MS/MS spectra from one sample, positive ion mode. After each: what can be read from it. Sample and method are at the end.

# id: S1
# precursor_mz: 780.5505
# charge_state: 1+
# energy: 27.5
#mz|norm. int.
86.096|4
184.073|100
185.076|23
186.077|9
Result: Fragments are those of a phosphatidylcholine. Mass fits PC 36:5, C44H78NO8P, as [M+H]+. It comes off at 13.7 min.

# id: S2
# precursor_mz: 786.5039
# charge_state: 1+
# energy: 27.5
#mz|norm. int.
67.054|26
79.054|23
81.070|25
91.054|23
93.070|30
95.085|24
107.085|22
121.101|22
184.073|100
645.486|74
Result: Ion formula C45H73NO8P+; adduct and structure open. Class: Glycerophospholipids. (p = 1.00). It comes off at 13.6 min.
Annotated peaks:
645.486 C43H65O4+
121.101 C9H13+
107.085 C8H11+
95.085 C7H11+
93.070 C7H9+
91.054 C7H7+
81.070 C6H9+
79.054 C6H7+
67.054 C5H7+

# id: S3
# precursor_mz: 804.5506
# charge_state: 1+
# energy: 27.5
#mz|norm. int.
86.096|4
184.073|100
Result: [M+H]+ of PC 38:7, C46H78NO8P. (p = 1.00). It comes off at 13.7 min.
Annotated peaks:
86.096 C5H12N+

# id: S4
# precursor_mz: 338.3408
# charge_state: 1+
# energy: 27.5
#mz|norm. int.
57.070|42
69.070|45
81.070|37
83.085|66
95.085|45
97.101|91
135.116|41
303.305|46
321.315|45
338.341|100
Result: Ion C22H44NO+, likely [M+H]+ of C22H43NO; structure open. Class: Fatty Acyls. (p = 0.97). It comes off at 13.4 min.
Annotated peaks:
338.341 precursor
321.315 C22H41O+ loss of NH3
303.305 C22H39+ loss of H2O + NH3
135.116 C10H15+
97.101 C7H13+
95.085 C7H11+
83.085 C6H11+
81.070 C6H9+
69.070 C5H9+
57.070 C4H9+

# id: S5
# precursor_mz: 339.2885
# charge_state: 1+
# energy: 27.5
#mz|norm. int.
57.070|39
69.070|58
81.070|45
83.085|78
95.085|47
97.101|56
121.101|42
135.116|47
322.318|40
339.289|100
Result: Ion formula C21H39O3+; adduct and structure open. Class: Glycerolipids. (p = 1.00). It comes off at 13.6 min.
Annotated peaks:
339.289 precursor
135.116 C10H15+
121.101 C9H13+
97.101 C7H13+
95.085 C7H11+
83.085 C6H11+
81.070 C6H9+
69.070 C5H9+
57.070 C4H9+

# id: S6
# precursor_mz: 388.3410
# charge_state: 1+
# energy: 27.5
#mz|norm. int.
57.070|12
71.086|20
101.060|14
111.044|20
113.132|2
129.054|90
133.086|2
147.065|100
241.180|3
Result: Ion formula C22H46NO4+; adduct and structure open. Class: Fatty Acyls. (p = 1.00). It comes off at 13.6 min.
Annotated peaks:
147.065 C6H11O4+
129.054 C6H9O3+
111.044 C6H7O2+
101.060 C5H9O2+
71.086 C5H11+
57.070 C4H9+

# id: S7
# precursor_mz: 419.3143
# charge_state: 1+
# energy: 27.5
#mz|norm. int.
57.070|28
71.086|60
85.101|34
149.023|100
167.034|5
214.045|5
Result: Best formula C26H42O4 as [M+H]+; not identified further. It comes off at 13.3 min.
Annotated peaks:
167.034 C8H7O4+
149.023 C8H5O3+
85.101 C6H13+
71.086 C5H11+
57.070 C4H9+

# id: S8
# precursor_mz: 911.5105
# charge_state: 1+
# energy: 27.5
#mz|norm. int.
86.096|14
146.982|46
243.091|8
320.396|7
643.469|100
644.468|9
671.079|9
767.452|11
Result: No confident match or formula. It comes off at 13.3 min.

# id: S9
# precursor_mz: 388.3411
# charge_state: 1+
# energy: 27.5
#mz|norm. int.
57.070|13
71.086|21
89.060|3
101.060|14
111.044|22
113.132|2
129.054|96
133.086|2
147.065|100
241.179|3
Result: Ion formula C22H46NO4+; adduct and structure open. Class: Fatty Acyls. (p = 1.00). It comes off at 13.4 min.
Annotated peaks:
147.065 C6H11O4+
129.054 C6H9O3+
111.044 C6H7O2+
101.060 C5H9O2+
71.086 C5H11+
57.070 C4H9+

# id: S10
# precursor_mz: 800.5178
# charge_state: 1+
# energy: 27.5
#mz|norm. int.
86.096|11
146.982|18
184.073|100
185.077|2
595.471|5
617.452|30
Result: Ion formula C44H76NNaO8P+; adduct and structure open. Class: Glycerophospholipids. (p = 0.98). It comes off at 13.5 min.
Annotated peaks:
146.982 C2H5NaO4P+
86.096 C5H12N+

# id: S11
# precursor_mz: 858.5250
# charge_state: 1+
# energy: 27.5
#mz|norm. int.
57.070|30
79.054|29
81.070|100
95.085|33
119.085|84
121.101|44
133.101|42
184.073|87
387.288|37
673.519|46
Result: PS 42:9, C48H76NO10P, [M+H]+; phosphatidylserine by its class-specific fragments. It comes off at 13.4 min.
Annotated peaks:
673.519 C45H69O4+
387.288 C25H39O3+
133.101 C10H13+
121.101 C9H13+
119.085 C9H11+
95.085 C7H11+
81.070 C6H9+
79.054 C6H7+
57.070 C4H9+

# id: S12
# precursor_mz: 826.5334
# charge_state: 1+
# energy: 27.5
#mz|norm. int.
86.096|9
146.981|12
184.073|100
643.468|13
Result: Ion formula C46H78NNaO8P+; adduct and structure open. Class: Glycerophospholipids. This ion alone may not settle the call. (p = 0.98). It comes off at 13.5 min.
Annotated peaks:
146.981 C2H5NaO4P+
86.096 C5H12N+

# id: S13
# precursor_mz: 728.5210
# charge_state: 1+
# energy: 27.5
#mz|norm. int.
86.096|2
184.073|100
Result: PC 32:3, C40H74NO8P, [M+H]+; phosphatidylcholine by its class-specific fragments. It comes off at 13.6 min.

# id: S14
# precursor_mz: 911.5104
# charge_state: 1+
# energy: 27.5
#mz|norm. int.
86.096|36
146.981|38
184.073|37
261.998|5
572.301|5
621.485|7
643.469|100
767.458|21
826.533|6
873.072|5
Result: Unassigned. It comes off at 13.7 min.

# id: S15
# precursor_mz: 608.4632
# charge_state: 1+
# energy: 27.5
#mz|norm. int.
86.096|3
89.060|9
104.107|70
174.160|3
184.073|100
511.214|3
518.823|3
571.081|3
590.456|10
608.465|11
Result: [M+H]+ of LPC 24:0, C32H66NO7P (rule-based lipid annotation). It comes off at 13.6 min.
Annotated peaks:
608.465 precursor
590.456 C32H65NO6P+ loss of H2O
104.107 C5H14NO+

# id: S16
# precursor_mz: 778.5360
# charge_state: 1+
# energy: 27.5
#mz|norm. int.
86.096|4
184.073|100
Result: Ion C44H77NO8P+, likely [M+H]+ of C44H76NO8P; structure open. Class: Glycerophospholipids. (p = 0.97). It comes off at 13.4 min.

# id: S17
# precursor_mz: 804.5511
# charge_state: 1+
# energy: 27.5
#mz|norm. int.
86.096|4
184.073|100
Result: [M+H]+ of PC 38:7, C46H78NO8P. (p = 1.00). It comes off at 13.5 min.

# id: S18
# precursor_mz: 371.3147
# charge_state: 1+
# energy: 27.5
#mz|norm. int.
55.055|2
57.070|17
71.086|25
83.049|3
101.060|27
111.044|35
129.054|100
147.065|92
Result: Level 2: Di(2-ethylhexyl) adipate | C22H42O4 | [M+H]+ | CCCCC(CC)COC(=O)CCCCC(=O)OCC(CC)CCCC. Class: Fatty Acyls. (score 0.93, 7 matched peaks). It comes off at 13.4 min.
Annotated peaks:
147.065 C6H11O4+
129.054 C6H9O3+
111.044 C6H7O2+
101.060 C5H9O2+
71.086 C5H11+
57.070 C4H9+ from *CCCC
55.055 C4H7+

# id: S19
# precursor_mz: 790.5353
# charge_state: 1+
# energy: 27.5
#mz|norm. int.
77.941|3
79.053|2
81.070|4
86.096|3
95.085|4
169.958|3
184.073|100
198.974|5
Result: Ion formula C45H77NO8P+; adduct and structure open. Class: Glycerophospholipids. (p = 1.00). It comes off at 13.3 min.

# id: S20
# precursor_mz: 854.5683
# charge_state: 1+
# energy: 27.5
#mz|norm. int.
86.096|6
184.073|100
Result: phosphatidylcholine; PC 42:10; C50H80NO8P; [M+H]+. It comes off at 13.5 min.
Annotated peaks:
86.096 C5H12N+

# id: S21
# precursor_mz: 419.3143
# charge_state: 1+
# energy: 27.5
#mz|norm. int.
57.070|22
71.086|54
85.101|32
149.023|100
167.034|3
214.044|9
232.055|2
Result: Ion C26H43O4+; neutral C26H42O4, RDBE 6; structure open. It comes off at 13.5 min.
Annotated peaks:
149.023 C8H5O3+
85.101 C6H13+
71.086 C5H11+
57.070 C4H9+

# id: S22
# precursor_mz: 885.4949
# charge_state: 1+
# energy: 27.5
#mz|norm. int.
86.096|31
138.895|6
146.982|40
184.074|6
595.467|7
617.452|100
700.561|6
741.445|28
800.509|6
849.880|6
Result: No confident match or formula. It comes off at 13.5 min.

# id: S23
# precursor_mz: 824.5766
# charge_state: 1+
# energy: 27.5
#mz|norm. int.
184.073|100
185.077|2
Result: [M+H]+ of PC 38:5;O, C46H82NO9P. (p = 0.92). It comes off at 13.5 min.

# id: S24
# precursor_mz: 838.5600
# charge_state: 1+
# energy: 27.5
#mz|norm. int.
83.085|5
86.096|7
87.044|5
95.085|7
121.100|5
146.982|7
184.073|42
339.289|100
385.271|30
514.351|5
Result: Ion C46H81NO10P+, likely [M+H]+ of C46H80NO10P; structure open. Class: Glycerophospholipids. (p = 0.95). It comes off at 13.3 min.
Annotated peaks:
385.271 C18H42O6P+
339.289 C21H39O3+
121.100 C9H13+
95.085 C7H11+
87.044 C4H7O2+
86.096 C5H12N+
83.085 C6H11+

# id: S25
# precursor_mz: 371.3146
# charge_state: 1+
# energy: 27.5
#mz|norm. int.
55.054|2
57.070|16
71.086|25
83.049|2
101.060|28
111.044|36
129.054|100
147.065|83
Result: Di(2-ethylhexyl) adipate, C22H42O4, [M+H]+, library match (level 2). SMILES C(=O)(CCCCC(=O)OCC(CC)CCCC)OCC(CC)CCCC. Class: Lipids and lipid-like molecules > Fatty Acyls. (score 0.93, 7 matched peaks). It comes off at 13.6 min.
Annotated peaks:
147.065 C6H11O4+
129.054 C6H9O3+
111.044 C6H7O2+
101.060 C5H9O2+
71.086 C5H11+
57.070 C4H9+ from *CCCC
55.054 C4H7+

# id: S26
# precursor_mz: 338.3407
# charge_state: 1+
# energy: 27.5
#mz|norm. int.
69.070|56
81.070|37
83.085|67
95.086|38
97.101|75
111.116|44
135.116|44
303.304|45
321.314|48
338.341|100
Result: FA 22:1 amide, C22H43NO, [M+H]+ (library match). Belongs to fatty acid amide. It comes off at 13.6 min.
Annotated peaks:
338.341 precursor
321.314 C22H41O+ loss of NH3
303.304 C22H39+ loss of H2O + NH3
135.116 C10H15+
111.116 C8H15+
97.101 C7H13+
95.086 C7H11+
83.085 C6H11+
81.070 C6H9+
69.070 C5H9+

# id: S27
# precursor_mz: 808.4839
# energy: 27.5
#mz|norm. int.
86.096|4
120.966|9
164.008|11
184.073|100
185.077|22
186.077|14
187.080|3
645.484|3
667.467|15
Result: No annotation. It comes off at 13.7 min.

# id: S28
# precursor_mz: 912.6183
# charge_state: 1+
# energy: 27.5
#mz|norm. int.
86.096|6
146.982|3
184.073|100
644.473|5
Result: Unassigned. It comes off at 13.7 min.

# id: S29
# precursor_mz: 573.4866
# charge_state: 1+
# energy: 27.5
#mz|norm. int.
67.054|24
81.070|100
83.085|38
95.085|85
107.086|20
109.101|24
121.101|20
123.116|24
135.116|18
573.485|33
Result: Level 4: C37H65O4+. It comes off at 13.6 min.
Annotated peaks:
573.485 precursor
135.116 C10H15+
123.116 C9H15+
121.101 C9H13+
109.101 C8H13+
107.086 C8H11+
95.085 C7H11+
83.085 C6H11+
81.070 C6H9+
67.054 C5H7+

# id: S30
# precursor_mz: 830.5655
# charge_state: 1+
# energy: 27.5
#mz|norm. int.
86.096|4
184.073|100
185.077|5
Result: Ion formula C48H81NO8P+; adduct and structure open. Class: Glycerophospholipids. (p = 0.95). It comes off at 13.3 min.

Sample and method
Instrument: Thermo Q Exactive Orbitrap
Run details: method: positive mode; run type: pooled QC; treatment: Control Diet; material: Heart; sample source: Heart
Study: Effect of high fat diet on heart lipidome in CHCHD10 mutant mice
